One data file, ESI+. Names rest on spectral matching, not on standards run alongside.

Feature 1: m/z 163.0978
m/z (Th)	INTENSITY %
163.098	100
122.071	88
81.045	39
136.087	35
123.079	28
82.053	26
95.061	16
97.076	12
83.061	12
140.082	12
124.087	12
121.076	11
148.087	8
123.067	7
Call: The ion is C8H11N4+. Elutes at 588 s.
Peak formulas, by exact mass: m/z 163.098 C8H11N4+ precursor; m/z 136.087 C7H10N3+ (loss of HCN); m/z 124.087 C6H10N3+ (loss of C2HN); m/z 123.067 C5H7N4+ (loss of C3H4); m/z 122.071 C6H8N3+ (loss of C2H3N); m/z 121.076 C7H9N2+ (loss of CH2N2); m/z 97.076 C5H9N2+ (loss of C3H2N2); m/z 95.061 C5H7N2+ (loss of C3H4N2); m/z 83.061 C4H7N2+ (loss of C4H4N2); m/z 81.045 C4H5N2+ (loss of C4H6N2)

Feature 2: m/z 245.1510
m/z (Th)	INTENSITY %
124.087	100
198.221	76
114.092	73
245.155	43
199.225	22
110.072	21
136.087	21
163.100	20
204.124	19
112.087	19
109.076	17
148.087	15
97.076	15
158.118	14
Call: The ion is C12H17N6+. Another ion of the same compound would help confirm this. Elutes at 598 s.
Peak formulas, by exact mass: m/z 245.155 C12H17N6+ precursor; m/z 204.124 C10H14N5+ (loss of C2H3N); m/z 163.100 C8H11N4+ (loss of C4H6N2); m/z 148.087 C8H10N3+ (loss of C4H7N3); m/z 136.087 C7H10N3+ (loss of C5H7N3); m/z 124.087 C6H10N3+ (loss of C6H7N3); m/z 112.087 C5H10N3+ (loss of C7H7N3); m/z 110.072 C5H8N3+ (loss of C7H9N3); m/z 109.076 C6H9N2+ (loss of C6H8N4); m/z 97.076 C5H9N2+ (loss of C7H8N4)

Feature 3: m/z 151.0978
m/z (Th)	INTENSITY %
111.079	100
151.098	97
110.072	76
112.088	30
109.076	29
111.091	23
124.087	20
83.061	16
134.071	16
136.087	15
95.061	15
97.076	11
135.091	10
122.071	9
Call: The ion is C7H11N4+. Elutes at 634 s.
Peak formulas, by exact mass: m/z 151.098 C7H11N4+ precursor; m/z 134.071 C7H8N3+ (loss of NH3); m/z 124.087 C6H10N3+ (loss of HCN); m/z 122.071 C6H8N3+ (loss of CH3N); m/z 112.088 C5H10N3+ (loss of C2HN); m/z 111.091 C6H11N2+ (loss of CN2); m/z 110.072 C5H8N3+ (loss of C2H3N); m/z 109.076 C6H9N2+ (loss of CH2N2); m/z 97.076 C5H9N2+ (loss of C2H2N2); m/z 95.061 C5H7N2+ (loss of C2H4N2); m/z 83.061 C4H7N2+ (loss of C3H4N2)

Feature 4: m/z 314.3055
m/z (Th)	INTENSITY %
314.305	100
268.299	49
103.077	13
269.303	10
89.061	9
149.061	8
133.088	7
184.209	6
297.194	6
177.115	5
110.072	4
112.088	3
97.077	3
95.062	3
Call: Ion C19H40NO2+, likely [M+H]+ of C19H39NO2; structure open. Elutes at 639 s.
Structure candidates for C19H39NO2 [M+H]+, most likely first: CCCCCCCCCCCCCNC(C(=O)O)C(C)CC (0.13); CCCCCCCCCCCCNC(CCCCC)C(=O)O (in silico) (0.04); CCCCCCCCCCCC(NCCCCCC)C(=O)O (in silico) (0.04); 2-(heptadecylamino)acetic acid, CCCCCCCCCCCCCCCCCNCC(=O)O (0.03); other (0.76)
Peak formulas, by exact mass: m/z 314.305 C19H40NO2+ precursor; m/z 268.299 C18H38N+ (loss of CH2O2); m/z 184.209 C12H26N+ (loss of C7H14O2); m/z 103.077 C5H11O2+

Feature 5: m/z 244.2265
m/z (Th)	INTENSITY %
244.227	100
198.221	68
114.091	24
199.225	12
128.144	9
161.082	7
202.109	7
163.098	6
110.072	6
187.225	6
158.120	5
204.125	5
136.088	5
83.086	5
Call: Ion C14H30NO2+, likely [M+H]+ of C14H29NO2; structure open. Likely class: Carboxylic acids and derivatives. Elutes at 616 s.
Structure candidates for C14H29NO2 [M+H]+, most likely first: CCCCCCCCNC(C(=O)O)C(C)CC (0.09); CCCCCCNC(CCCCCC)C(=O)O (in silico) (0.03); other (0.88)
Peak formulas, by exact mass: m/z 244.227 C14H30NO2+ precursor; m/z 198.221 C13H28N+ (loss of CH2O2); m/z 158.120 C8H16NO2+ (loss of C6H14); m/z 128.144 C8H18N+ (loss of C6H12O2); m/z 114.091 C6H12NO+ (loss of C8H18O); m/z 83.086 C6H11+ (loss of C8H19NO2)

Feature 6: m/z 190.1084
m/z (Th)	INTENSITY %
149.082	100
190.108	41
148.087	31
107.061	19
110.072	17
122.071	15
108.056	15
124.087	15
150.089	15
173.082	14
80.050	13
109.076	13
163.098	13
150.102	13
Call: The ion is C9H12N5+. Elutes at 611 s.
Peak formulas, by exact mass: m/z 190.108 C9H12N5+ precursor; m/z 173.082 C9H9N4+ (loss of NH3); m/z 163.098 C8H11N4+ (loss of HCN); m/z 150.102 C8H12N3+ (loss of CN2); m/z 149.082 C7H9N4+ (loss of C2H3N); m/z 148.087 C8H10N3+ (loss of CH2N2); m/z 124.087 C6H10N3+ (loss of C3H2N2); m/z 122.071 C6H8N3+ (loss of C3H4N2); m/z 110.072 C5H8N3+ (loss of C4H4N2); m/z 109.076 C6H9N2+ (loss of C3H3N3); m/z 108.056 C5H6N3+ (loss of C4H6N2); m/z 107.061 C6H7N2+ (loss of C3H5N3); m/z 80.050 C5H6N+ (loss of C4H6N4)

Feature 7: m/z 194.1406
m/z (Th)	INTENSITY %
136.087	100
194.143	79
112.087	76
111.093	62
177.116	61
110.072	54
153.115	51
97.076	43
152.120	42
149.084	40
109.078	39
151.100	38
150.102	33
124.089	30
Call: The ion is C9H16N5+. Elutes at 625 s.
Peak formulas, by exact mass: m/z 194.143 C9H16N5+ precursor; m/z 177.116 C9H13N4+ (loss of NH3); m/z 153.115 C7H13N4+ (loss of C2H3N); m/z 152.120 C8H14N3+ (loss of CH2N2); m/z 151.100 C7H11N4+ (loss of C2H5N); m/z 150.102 C8H12N3+ (loss of CH4N2); m/z 149.084 C7H9N4+ (loss of C2H7N); m/z 136.087 C7H10N3+ (loss of C2H6N2); m/z 124.089 C6H10N3+ (loss of C3H6N2); m/z 112.087 C5H10N3+ (loss of C4H6N2); m/z 111.093 C6H11N2+ (loss of C3H5N3); m/z 110.072 C5H8N3+ (loss of C4H8N2); m/z 109.078 C6H9N2+ (loss of C3H7N3); m/z 97.076 C5H9N2+ (loss of C4H7N3)

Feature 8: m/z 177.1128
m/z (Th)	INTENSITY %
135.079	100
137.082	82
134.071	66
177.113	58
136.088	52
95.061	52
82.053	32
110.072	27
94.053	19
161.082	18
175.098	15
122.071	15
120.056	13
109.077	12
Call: The ion is C9H13N4+. Elutes at 620 s.
Peak formulas, by exact mass: m/z 177.113 C9H13N4+ precursor; m/z 161.082 C8H9N4+ (loss of CH4); m/z 137.082 C6H9N4+ (loss of C3H4); m/z 136.088 C7H10N3+ (loss of C2H3N); m/z 134.071 C7H8N3+ (loss of C2H5N); m/z 122.071 C6H8N3+ (loss of C3H5N); m/z 120.056 C6H6N3+ (loss of C3H7N); m/z 110.072 C5H8N3+ (loss of C4H5N); m/z 109.077 C6H9N2+ (loss of C3H4N2); m/z 95.061 C5H7N2+ (loss of C4H6N2)

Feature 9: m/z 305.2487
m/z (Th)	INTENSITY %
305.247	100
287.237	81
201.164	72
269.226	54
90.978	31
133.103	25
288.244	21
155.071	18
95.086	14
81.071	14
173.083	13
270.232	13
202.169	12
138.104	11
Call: The ion is C20H33O2+. Elutes at 610 s.
Peak formulas, by exact mass: m/z 305.247 C20H33O2+ precursor; m/z 287.237 C20H31O+ (loss of H2O); m/z 269.226 C20H29+ (loss of 2 H2O); m/z 201.164 C15H21+ (loss of C5H12O2); m/z 133.103 C10H13+ (loss of C10H20O2); m/z 95.086 C7H11+; m/z 81.071 C6H9+

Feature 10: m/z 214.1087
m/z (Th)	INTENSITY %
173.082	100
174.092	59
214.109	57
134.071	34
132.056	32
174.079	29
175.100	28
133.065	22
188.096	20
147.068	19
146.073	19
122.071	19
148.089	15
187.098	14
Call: The ion is C11H12N5+. Elutes at 591 s.
Peak formulas, by exact mass: m/z 214.109 C11H12N5+ precursor; m/z 188.096 C9H10N5+ (loss of C2H2); m/z 187.098 C10H11N4+ (loss of HCN); m/z 175.100 C9H11N4+ (loss of C2HN); m/z 174.079 C8H8N5+ (loss of C3H4); m/z 173.082 C9H9N4+ (loss of C2H3N); m/z 148.089 C8H10N3+ (loss of C3H2N2); m/z 147.068 C7H7N4+ (loss of C4H5N); m/z 146.073 C8H8N3+ (loss of C3H4N2); m/z 134.071 C7H8N3+ (loss of C4H4N2); m/z 132.056 C7H6N3+ (loss of C4H6N2); m/z 122.071 C6H8N3+ (loss of C5H4N2)

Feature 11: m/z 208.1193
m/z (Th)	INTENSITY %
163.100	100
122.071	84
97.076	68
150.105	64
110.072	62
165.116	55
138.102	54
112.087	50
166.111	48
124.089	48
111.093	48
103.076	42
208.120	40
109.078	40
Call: The ion is C9H14N5O+. Another ion of the same compound would help confirm this. Elutes at 601 s.
Peak formulas, by exact mass: m/z 208.120 C9H14N5O+ precursor; m/z 165.116 C8H13N4+ (loss of HNCO); m/z 163.100 C8H11N4+ (loss of CH3NO); m/z 150.105 C8H12N3+ (loss of CH2N2O); m/z 138.102 C7H12N3+ (loss of C2H2N2O); m/z 124.089 C6H10N3+ (loss of C3H4N2O); m/z 122.071 C6H8N3+ (loss of C3H6N2O); m/z 112.087 C5H10N3+ (loss of C4H4N2O); m/z 111.093 C6H11N2+ (loss of C3H3N3O); m/z 110.072 C5H8N3+ (loss of C4H6N2O); m/z 109.078 C6H9N2+ (loss of C3H5N3O); m/z 97.076 C5H9N2+ (loss of C4H5N3O)

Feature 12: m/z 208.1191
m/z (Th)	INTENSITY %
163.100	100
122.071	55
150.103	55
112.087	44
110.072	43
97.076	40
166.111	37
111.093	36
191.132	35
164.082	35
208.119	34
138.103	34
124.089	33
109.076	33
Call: The ion is C9H14N5O+. Another ion of the same compound would help confirm this. Elutes at 631 s.
Peak formulas, by exact mass: m/z 208.119 C9H14N5O+ precursor; m/z 164.082 C8H10N3O+ (loss of CH4N2); m/z 163.100 C8H11N4+ (loss of CH3NO); m/z 150.103 C8H12N3+ (loss of CH2N2O); m/z 138.103 C7H12N3+ (loss of C2H2N2O); m/z 124.089 C6H10N3+ (loss of C3H4N2O); m/z 122.071 C6H8N3+ (loss of C3H6N2O); m/z 112.087 C5H10N3+ (loss of C4H4N2O); m/z 111.093 C6H11N2+ (loss of C3H3N3O); m/z 110.072 C5H8N3+ (loss of C4H6N2O); m/z 109.076 C6H9N2+ (loss of C3H5N3O); m/z 97.076 C5H9N2+ (loss of C4H5N3O)

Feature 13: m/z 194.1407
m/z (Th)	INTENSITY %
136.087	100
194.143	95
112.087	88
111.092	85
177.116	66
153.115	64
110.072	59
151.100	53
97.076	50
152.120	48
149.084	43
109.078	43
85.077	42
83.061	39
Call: The ion is C9H16N5+. Elutes at 590 s.
Peak formulas, by exact mass: m/z 194.143 C9H16N5+ precursor; m/z 177.116 C9H13N4+ (loss of NH3); m/z 153.115 C7H13N4+ (loss of C2H3N); m/z 152.120 C8H14N3+ (loss of CH2N2); m/z 151.100 C7H11N4+ (loss of C2H5N); m/z 149.084 C7H9N4+ (loss of C2H7N); m/z 136.087 C7H10N3+ (loss of C2H6N2); m/z 112.087 C5H10N3+ (loss of C4H6N2); m/z 111.092 C6H11N2+ (loss of C3H5N3); m/z 110.072 C5H8N3+ (loss of C4H8N2); m/z 109.078 C6H9N2+ (loss of C3H7N3); m/z 97.076 C5H9N2+ (loss of C4H7N3); m/z 85.077 C4H9N2+ (loss of C5H7N3); m/z 83.061 C4H7N2+ (loss of C5H9N3)

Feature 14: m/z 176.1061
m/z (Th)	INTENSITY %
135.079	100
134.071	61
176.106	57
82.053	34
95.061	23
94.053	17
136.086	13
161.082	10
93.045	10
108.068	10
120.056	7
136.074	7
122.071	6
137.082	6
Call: Unassigned. Elutes at 578 s.

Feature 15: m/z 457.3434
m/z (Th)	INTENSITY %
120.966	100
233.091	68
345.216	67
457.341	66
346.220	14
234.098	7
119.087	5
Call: C24H51O4P, seen as [M+Na]+. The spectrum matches Tris(2-ethylhexyl)phosphate, CCCCC(CC)COP(=O)(OCC(CC)CCCC)OCC(CC)CCCC (MSI level 2). Elutes at 582 s.
Peak formulas, by exact mass: m/z 457.341 C24H51NaO4P+ precursor; m/z 345.216 C16H35NaO4P+ (loss of C8H16); m/z 233.091 C8H19NaO4P+

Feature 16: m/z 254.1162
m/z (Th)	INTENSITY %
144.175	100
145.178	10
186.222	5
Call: No annotation. Elutes at 628 s.

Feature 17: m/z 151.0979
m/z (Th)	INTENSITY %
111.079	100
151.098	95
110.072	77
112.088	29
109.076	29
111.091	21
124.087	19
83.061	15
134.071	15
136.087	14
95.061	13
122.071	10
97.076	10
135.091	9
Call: The ion is C7H11N4+. Elutes at 596 s.
Peak formulas, by exact mass: m/z 151.098 C7H11N4+ precursor; m/z 134.071 C7H8N3+ (loss of NH3); m/z 124.087 C6H10N3+ (loss of HCN); m/z 122.071 C6H8N3+ (loss of CH3N); m/z 112.088 C5H10N3+ (loss of C2HN); m/z 111.091 C6H11N2+ (loss of CN2); m/z 110.072 C5H8N3+ (loss of C2H3N); m/z 109.076 C6H9N2+ (loss of CH2N2); m/z 97.076 C5H9N2+ (loss of C2H2N2); m/z 95.061 C5H7N2+ (loss of C2H4N2); m/z 83.061 C4H7N2+ (loss of C3H4N2)

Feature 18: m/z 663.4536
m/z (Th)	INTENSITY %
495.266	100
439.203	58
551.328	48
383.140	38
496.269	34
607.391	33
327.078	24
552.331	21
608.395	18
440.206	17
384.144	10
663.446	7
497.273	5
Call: Level 2: Tris(2,4-di-tert-butylphenyl)phosphate | C42H63O4P | [M+H]+ | CC(C)(C)c1ccc(OP(=O)(Oc2ccc(C(C)(C)C)cc2C(C)(C)C)Oc2ccc(C(C)(C)C)cc2C(C)(C)C)c(C(C)(C)C)c1. (Organic acids and derivatives / Organic phosphoric acids and derivatives). Elutes at 579 s.
Peak formulas, by exact mass: m/z 607.391 C38H56O4P+ (loss of C4H8); m/z 551.328 C34H48O4P+ (loss of C8H16); m/z 495.266 C30H40O4P+ (loss of C12H24); m/z 439.203 C26H32O4P+; m/z 383.140 C22H24O4P+; m/z 327.078 C18H16O4P+

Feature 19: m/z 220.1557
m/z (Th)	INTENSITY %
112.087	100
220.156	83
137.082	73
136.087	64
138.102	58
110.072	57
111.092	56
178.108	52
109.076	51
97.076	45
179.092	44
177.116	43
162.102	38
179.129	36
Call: Best ion formula, uncertain: C11H18N5+. Elutes at 588 s.
Peak formulas, by exact mass: m/z 220.156 C11H18N5+ precursor; m/z 179.129 C9H15N4+ (loss of C2H3N); m/z 178.108 C8H12N5+ (loss of C3H6); m/z 177.116 C9H13N4+ (loss of C2H5N); m/z 162.102 C9H12N3+ (loss of C2H6N2); m/z 138.102 C7H12N3+ (loss of C4H6N2); m/z 137.082 C6H9N4+ (loss of C5H9N); m/z 136.087 C7H10N3+ (loss of C4H8N2); m/z 112.087 C5H10N3+ (loss of C6H8N2); m/z 111.092 C6H11N2+ (loss of C5H7N3); m/z 110.072 C5H8N3+ (loss of C6H10N2); m/z 109.076 C6H9N2+ (loss of C5H9N3); m/z 97.076 C5H9N2+ (loss of C6H9N3)

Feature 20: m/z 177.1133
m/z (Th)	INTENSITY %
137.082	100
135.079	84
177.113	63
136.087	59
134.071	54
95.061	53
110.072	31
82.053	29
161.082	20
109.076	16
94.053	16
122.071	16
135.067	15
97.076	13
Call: The ion is C9H13N4+. Elutes at 598 s.
Peak formulas, by exact mass: m/z 177.113 C9H13N4+ precursor; m/z 161.082 C8H9N4+ (loss of CH4); m/z 137.082 C6H9N4+ (loss of C3H4); m/z 136.087 C7H10N3+ (loss of C2H3N); m/z 135.067 C6H7N4+ (loss of C3H6); m/z 134.071 C7H8N3+ (loss of C2H5N); m/z 122.071 C6H8N3+ (loss of C3H5N); m/z 110.072 C5H8N3+ (loss of C4H5N); m/z 109.076 C6H9N2+ (loss of C3H4N2); m/z 97.076 C5H9N2+ (loss of C4H4N2); m/z 95.061 C5H7N2+ (loss of C4H6N2)

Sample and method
Organism or sample type: Homo sapiens
Mass spectrometer: Q Exactive
Preparation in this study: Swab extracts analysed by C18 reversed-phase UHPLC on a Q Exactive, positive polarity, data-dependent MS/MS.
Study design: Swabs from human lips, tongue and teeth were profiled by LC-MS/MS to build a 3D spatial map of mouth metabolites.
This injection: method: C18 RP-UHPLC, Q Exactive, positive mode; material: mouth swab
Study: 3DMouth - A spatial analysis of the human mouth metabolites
Keywords: Human, Swab, Mouth, Teeth
